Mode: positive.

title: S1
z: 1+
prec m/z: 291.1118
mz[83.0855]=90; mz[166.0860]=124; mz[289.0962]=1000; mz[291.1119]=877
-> Not annotated. Retention time: 3.9 min.

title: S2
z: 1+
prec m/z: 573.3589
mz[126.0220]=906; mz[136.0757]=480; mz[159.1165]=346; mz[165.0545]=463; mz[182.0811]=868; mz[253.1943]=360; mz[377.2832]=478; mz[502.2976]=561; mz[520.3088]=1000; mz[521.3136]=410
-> C29H53N2O7S+; most likely C29H49NO7S as [M+NH4]+. No structure assigned. Likely class: Steroids and steroid derivatives. Retention time: 3.8 min.
Annotated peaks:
- 126.0220 = C2H8NO3S+
- 136.0757 = C8H10NO+
- 159.1165 = C12H15+
- 165.0545 = C9H9O3+
- 182.0811 = C9H12NO3+
- 253.1943 = C19H25+
- 502.2976 = C29H44NO4S+
- 520.3088 = C29H46NO5S+

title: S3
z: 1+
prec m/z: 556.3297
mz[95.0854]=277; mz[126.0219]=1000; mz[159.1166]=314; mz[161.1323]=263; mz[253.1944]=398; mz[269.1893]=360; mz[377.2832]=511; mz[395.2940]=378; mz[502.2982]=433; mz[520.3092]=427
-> C29H50NO7S+; most likely C29H49NO7S as [M+H]+. No structure assigned. Retention time: 3.8 min.
Annotated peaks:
- 95.0854 = C7H11+
- 126.0219 = C2H8NO3S+
- 159.1166 = C12H15+
- 161.1323 = C12H17+
- 253.1944 = C19H25+
- 269.1893 = C19H25O+
- 377.2832 = C27H37O+
- 395.2940 = C27H39O2+
- 502.2982 = C29H44NO4S+
- 520.3092 = C29H46NO5S+

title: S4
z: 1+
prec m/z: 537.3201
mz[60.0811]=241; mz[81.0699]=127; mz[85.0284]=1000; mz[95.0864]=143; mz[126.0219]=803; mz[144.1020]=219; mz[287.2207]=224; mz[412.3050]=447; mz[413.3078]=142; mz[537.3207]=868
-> C25H49N2O8S+; most likely C25H48N2O8S as [M+H]+. No structure assigned. Likely class: Fatty Acyls. Retention time: 3.8 min.
Annotated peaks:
- 60.0811 = C3H10N+
- 81.0699 = C6H9+
- 85.0284 = C4H5O2+
- 95.0864 = C7H11+
- 126.0219 = C2H8NO3S+
- 144.1020 = C7H14NO2+
- 287.2207 = C16H31O4+
- 412.3050 = C23H42NO5+
- 537.3207 = C25H49N2O8S+ precursor
Structure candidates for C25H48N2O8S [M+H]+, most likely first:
- 0.21 C[N+](C)(C)CC(CC(=O)[O-])OC(=O)CCCCCCCCCCCCCCC(=O)NCCS(=O)(=O)O (in silico)
- 0.79 something else

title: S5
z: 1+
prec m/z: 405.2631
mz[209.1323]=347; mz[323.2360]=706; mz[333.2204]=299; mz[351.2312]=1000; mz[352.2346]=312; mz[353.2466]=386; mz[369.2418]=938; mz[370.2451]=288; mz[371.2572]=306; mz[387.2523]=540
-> The ion is C24H37O5+. Possibly formed in the source. Retention time: 3.8 min.
Annotated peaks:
- 209.1323 = C16H17+
- 323.2360 = C23H31O+
- 333.2204 = C24H29O+
- 351.2312 = C24H31O2+
- 369.2418 = C24H33O3+
- 387.2523 = C24H35O4+

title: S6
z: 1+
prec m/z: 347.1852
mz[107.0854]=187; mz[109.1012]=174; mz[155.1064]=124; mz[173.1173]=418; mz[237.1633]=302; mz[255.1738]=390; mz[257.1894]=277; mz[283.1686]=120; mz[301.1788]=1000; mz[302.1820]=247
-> C20H27O5+; most likely C20H26O5 as [M+H]+. No structure assigned. Retention time: 3.9 min.
Annotated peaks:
- 107.0854 = C8H11+
- 109.1012 = C8H13+
- 155.1064 = C9H15O2+
- 173.1173 = C9H17O3+
- 237.1633 = C18H21+
- 255.1738 = C18H23O+
- 257.1894 = C18H25O+
- 283.1686 = C19H23O2+
- 301.1788 = C19H25O3+

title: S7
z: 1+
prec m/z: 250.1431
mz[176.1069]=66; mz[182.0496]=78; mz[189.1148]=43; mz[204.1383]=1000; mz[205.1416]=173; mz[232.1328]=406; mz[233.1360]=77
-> The ion is C14H20NO3+. Retention time: 3.6 min.
Annotated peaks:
- 176.1069 = C11H14NO+
- 204.1383 = C13H18NO+
- 232.1328 = C14H18NO2+

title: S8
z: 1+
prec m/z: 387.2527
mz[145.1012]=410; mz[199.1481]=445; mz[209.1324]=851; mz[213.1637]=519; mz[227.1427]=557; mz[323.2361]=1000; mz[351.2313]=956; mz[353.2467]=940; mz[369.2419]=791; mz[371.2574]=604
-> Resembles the [M+H-2H2O]+ spectrum of 3-alpha-7-beta-12-keto (CC(CCC(=O)O)C1CCC2C3C(O)CC4CC(O)CCC4(C)C3CC(=O)C12C, m/z 371.2581); the precursor differs by +O. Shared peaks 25, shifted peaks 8. That gives C24H35O4+. Treat the relationship as a lead only. May be an in-source fragment of S5. Retention time: 3.9 min.
Annotated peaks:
- 145.1012 = C11H13+
- 199.1481 = C15H19+
- 209.1324 = C16H17+
- 213.1637 = C16H21+
- 227.1427 = C16H19O+
- 323.2361 = C23H31O+
- 351.2313 = C24H31O2+
- 369.2419 = C24H33O3+

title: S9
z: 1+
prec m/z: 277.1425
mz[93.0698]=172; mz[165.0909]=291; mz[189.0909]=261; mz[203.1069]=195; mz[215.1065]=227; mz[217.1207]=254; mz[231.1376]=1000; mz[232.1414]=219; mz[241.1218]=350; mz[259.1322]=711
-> C16H21O4+; most likely C16H20O4 as [M+H]+. No structure assigned. Retention time: 3.7 min.
Annotated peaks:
- 93.0698 = C7H9+
- 165.0909 = C10H13O2+
- 189.0909 = C12H13O2+
- 203.1069 = C13H15O2+
- 215.1065 = C14H15O2+
- 231.1376 = C15H19O2+
- 241.1218 = C16H17O2+
- 259.1322 = C16H19O3+
Structure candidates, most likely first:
- 0.21 CC1=C(C)C(=O)C(CCC2(C)CCC(=O)O2)=C(C)C1=O as [M+H]+
- 0.16 CC(=CCC1=C(C)C(=O)C(C)=C(C)C1=O)CCC(=O)O as [M+H]+
- 0.07 Tocopheronic acid, CC1=C(C)C(=O)C(CCC(C)(O)CCC(=O)O)=C(C)C1=O as [M+H-H2O]+
- 0.56 something else

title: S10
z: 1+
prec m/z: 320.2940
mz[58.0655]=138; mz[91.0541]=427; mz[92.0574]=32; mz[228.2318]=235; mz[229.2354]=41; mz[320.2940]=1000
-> C21H38NO+; most likely C21H38NO as [M]+. No structure assigned. Likely class: Benzene and substituted derivatives. Retention time: 3.9 min.
Annotated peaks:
- 58.0655 = C3H8N+
- 91.0541 = C7H7+
- 228.2318 = C14H30NO+
- 320.2940 = C21H38NO+ precursor
Structure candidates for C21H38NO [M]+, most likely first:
- 0.48 benzyl-(12-hydroxydodecyl)-dimethylazanium, C[N+](C)(CCCCCCCCCCCCO)Cc1ccccc1
- 0.12 benzyl-(2-hydroxydodecyl)-dimethylazanium, CCCCCCCCCCC(O)C[N+](C)(C)Cc1ccccc1
- 0.10 benzyl-(11-hydroxydodecyl)-dimethylazanium, CC(O)CCCCCCCCCC[N+](C)(C)Cc1ccccc1
- 0.30 something else

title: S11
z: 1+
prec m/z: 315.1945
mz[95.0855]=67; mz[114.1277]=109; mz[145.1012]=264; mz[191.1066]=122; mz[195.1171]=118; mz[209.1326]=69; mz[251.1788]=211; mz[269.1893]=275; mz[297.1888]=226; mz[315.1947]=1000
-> The ion is C20H27O3+. Retention time: 3.9 min.
Annotated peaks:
- 95.0855 = C7H11+
- 145.1012 = C11H13+
- 191.1066 = C12H15O2+
- 195.1171 = C15H15+
- 209.1326 = C16H17+
- 251.1788 = C19H23+
- 269.1893 = C19H25O+
- 315.1947 = C20H27O3+ precursor
Structure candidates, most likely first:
- 0.27 CC(C)(O)c1ccc2c(c1)C(O)CC1C(C)(C(=O)O)CCCC21C as [M+H-H2O]+
- 0.04 15-Hydroxy-6-en-dehydroabietic acid, CC(C)(O)c1ccc2c(c1)C=CC1C(C)(C(=O)O)CCCC21C as [M+H]+
- 0.03 CC(C)(O)c1ccc2c(c1)CCC1C(C)(C(=O)O)CCC(O)C21C as [M+H-H2O]+
- 0.66 something else

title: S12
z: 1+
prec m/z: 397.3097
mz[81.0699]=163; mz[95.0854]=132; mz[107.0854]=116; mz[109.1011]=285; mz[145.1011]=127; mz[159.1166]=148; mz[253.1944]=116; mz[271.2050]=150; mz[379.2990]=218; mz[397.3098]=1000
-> The ion is C27H41O2+. Retention time: 3.8 min.
Annotated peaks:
- 81.0699 = C6H9+
- 95.0854 = C7H11+
- 107.0854 = C8H11+
- 109.1011 = C8H13+
- 145.1011 = C11H13+
- 159.1166 = C12H15+
- 253.1944 = C19H25+
- 271.2050 = C19H27O+
- 379.2990 = C27H39O+
- 397.3098 = C27H41O2+ precursor

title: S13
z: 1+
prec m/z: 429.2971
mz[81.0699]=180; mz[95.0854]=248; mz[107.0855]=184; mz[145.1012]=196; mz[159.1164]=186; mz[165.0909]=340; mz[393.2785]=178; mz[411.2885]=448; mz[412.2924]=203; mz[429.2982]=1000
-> The ion is C27H41O4+. Retention time: 3.8 min.
Annotated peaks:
- 81.0699 = C6H9+
- 95.0854 = C7H11+
- 107.0855 = C8H11+
- 145.1012 = C11H13+
- 159.1164 = C12H15+
- 165.0909 = C10H13O2+
- 393.2785 = C27H37O2+
- 411.2885 = C27H39O3+
- 429.2982 = C27H41O4+ precursor

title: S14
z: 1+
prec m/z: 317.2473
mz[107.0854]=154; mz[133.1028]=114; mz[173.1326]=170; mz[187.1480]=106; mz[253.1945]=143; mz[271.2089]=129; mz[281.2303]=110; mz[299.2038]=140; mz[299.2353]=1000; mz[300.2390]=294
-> The ion is C21H33O2+. Retention time: 3.8 min.
Annotated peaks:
- 107.0854 = C8H11+
- 173.1326 = C13H17+
- 187.1480 = C14H19+
- 253.1945 = C19H25+
- 299.2353 = C21H31O+

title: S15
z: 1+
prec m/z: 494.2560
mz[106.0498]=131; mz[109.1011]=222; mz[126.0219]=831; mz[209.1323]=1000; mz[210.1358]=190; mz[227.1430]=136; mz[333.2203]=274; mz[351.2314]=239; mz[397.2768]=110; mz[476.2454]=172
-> Best ion formula, uncertain: C26H40NO6S+. Retention time: 3.8 min.
Annotated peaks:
- 106.0498 = C3H8NO3+
- 109.1011 = C8H13+
- 126.0219 = C2H8NO3S+
- 209.1323 = C16H17+
- 227.1430 = C16H19O+
- 333.2203 = C24H29O+
- 351.2314 = C24H31O2+
- 476.2454 = C26H38NO5S+

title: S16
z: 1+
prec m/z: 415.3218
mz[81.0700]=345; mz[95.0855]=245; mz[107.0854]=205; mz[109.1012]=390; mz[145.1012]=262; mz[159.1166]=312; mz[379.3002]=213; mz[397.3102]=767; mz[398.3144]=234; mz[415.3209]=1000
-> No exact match. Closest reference: zymosterone, CC(C)=CCCC(C)C1CCC2C3=C(CCC21C)C1(C)CCC(=O)CC1CC3 ([M+H]+ 383.3308), shifted by +31.9898 (+O2). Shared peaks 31, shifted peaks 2. Likely C27H42O3, observed as [M+H]+. Most simply two more oxygens, position undetermined. The link is tentative. Retention time: 3.8 min.
Annotated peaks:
- 81.0700 = C6H9+
- 95.0855 = C7H11+
- 107.0854 = C8H11+
- 109.1012 = C8H13+
- 145.1012 = C11H13+
- 159.1166 = C12H15+
- 397.3102 = C27H41O2+
- 415.3209 = C27H43O3+ precursor

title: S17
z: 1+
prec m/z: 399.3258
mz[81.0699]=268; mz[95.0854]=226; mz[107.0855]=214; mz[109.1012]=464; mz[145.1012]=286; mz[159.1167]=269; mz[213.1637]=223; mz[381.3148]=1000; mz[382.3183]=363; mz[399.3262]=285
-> The ion is C27H43O2+. Likely class: Steroids and steroid derivatives. Retention time: 3.9 min.
Annotated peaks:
- 81.0699 = C6H9+
- 95.0854 = C7H11+
- 107.0855 = C8H11+
- 109.1012 = C8H13+
- 145.1012 = C11H13+
- 159.1167 = C12H15+
- 213.1637 = C16H21+
- 381.3148 = C27H41O+
- 399.3262 = C27H43O2+ precursor

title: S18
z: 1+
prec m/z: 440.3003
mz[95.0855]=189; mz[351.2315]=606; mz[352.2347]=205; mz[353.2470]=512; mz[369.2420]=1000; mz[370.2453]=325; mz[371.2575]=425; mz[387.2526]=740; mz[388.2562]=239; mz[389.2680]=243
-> C24H42NO6+; most likely C24H38O6 as [M+NH4]+. No structure assigned. Retention time: 3.8 min.
Annotated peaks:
- 95.0855 = C7H11+
- 351.2315 = C24H31O2+
- 369.2420 = C24H33O3+
- 387.2526 = C24H35O4+
Structure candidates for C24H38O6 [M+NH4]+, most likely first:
- 0.08 CC(CCC(=O)O)C1CCC2C3C(=O)C(O)C4CC(O)CCC4(C)C3CC(O)C12C
- 0.05 CC(CCC(=O)O)C1CCC2C3C(O)CC4CC(O)CCC4(C)C3C(O)C(=O)C12C
- 0.87 something else

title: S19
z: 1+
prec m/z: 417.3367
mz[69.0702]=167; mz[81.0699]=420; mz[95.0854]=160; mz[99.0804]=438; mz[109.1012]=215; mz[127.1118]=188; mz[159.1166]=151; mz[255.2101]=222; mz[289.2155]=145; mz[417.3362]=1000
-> The ion is C27H45O3+. Retention time: 3.7 min.
Annotated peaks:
- 69.0702 = C5H9+
- 81.0699 = C6H9+
- 95.0854 = C7H11+
- 99.0804 = C6H11O+
- 109.1012 = C8H13+
- 127.1118 = C8H15O+
- 159.1166 = C12H15+
- 255.2101 = C19H27+
- 289.2155 = C19H29O2+
- 417.3362 = C27H45O3+ precursor

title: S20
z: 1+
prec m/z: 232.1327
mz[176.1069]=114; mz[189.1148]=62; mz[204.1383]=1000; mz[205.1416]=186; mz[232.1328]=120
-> The ion is C14H18NO2+. Retention time: 3.7 min.
Annotated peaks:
- 176.1069 = C11H14NO+
- 204.1383 = C13H18NO+
- 232.1328 = C14H18NO2+ precursor

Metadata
Species: Mus musculus
Instrument: Q-Exactive
Preparation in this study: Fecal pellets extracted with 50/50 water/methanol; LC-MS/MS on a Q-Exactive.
Run details: time: collection 6; medium: high-fat diet; treatment: room air control; genotype: LDLR knockout; dose: 4 weeks; cage: 11; material: feces; setting: On counter; latitude and longitude as deposited: 32.84 N, 117.26 W; extract: 50/50 water/methanol
Project: Mouse Fecal Metabolites
